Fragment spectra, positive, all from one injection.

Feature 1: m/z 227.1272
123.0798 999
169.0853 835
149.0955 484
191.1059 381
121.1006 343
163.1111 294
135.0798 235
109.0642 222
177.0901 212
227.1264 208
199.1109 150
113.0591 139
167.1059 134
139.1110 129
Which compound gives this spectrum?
C12H19O4+; most likely C12H18O4 as [M+H]+. No structure assigned. (p = 0.83). tR 384 s.
Fragment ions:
109.0642 = C7H9O+
113.0591 = C6H9O2+
121.1006 = C9H13+
123.0798 = C8H11O+
135.0798 = C9H11O+ loss of C3H8O3
139.1110 = C9H15O+ loss of C3H4O3
149.0955 = C10H13O+ loss of C2H6O3
163.1111 = C11H15O+ loss of CH2O2 + H2O
167.1059 = C10H15O2+ loss of C2H4O2
169.0853 = C9H13O3+ loss of C3H6O
177.0901 = C11H13O2+ loss of CH6O2
191.1059 = C12H15O2+ loss of 2 H2O
227.1264 = C12H19O4+ precursor

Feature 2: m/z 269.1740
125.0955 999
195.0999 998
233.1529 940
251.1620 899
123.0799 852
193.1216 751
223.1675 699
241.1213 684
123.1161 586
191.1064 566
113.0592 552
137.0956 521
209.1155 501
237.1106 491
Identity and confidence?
C15H25O4+; most likely C15H24O4 as [M+H]+. No structure assigned. (p = 0.90). tR 387 s.
Fragment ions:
113.0592 = C6H9O2+
123.0799 = C8H11O+
123.1161 = C9H15+
125.0955 = C8H13O+
137.0956 = C9H13O+
191.1064 = C12H15O2+ loss of C3H10O2
193.1216 = C12H17O2+ loss of C3H8O2
195.0999 = C11H15O3+ loss of C4H10O
209.1155 = C12H17O3+ loss of C3H8O
223.1675 = C14H23O2+ loss of CH2O2
233.1529 = C15H21O2+ loss of 2 H2O

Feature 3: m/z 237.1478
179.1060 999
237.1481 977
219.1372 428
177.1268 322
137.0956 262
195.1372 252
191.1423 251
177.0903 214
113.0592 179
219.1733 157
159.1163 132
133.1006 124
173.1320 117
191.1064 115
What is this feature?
Composition C14H21O3+; not identified further. (p = 1.00). tR 388 s.
Fragment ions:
113.0592 = C6H9O2+
133.1006 = C10H13+
137.0956 = C9H13O+
159.1163 = C12H15+ loss of C2H6O3
173.1320 = C13H17+ loss of CH2O2 + H2O
177.0903 = C11H13O2+ loss of C3H8O
177.1268 = C12H17O+ loss of C2H4O2
179.1060 = C11H15O2+ loss of C3H6O
191.1064 = C12H15O2+ loss of C2H6O
191.1423 = C13H19O+ loss of CH2O2
195.1372 = C12H19O2+ loss of C2H2O
219.1372 = C14H19O2+ loss of H2O
237.1481 = C14H21O3+ precursor

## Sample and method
Source given for the study: environmental samples
Instrument: Q Exactive
Sample metadata: setting: GOSHIP cruise, Pacific, deep water (>500 m); material: deep seawater dissolved organic matter
Title: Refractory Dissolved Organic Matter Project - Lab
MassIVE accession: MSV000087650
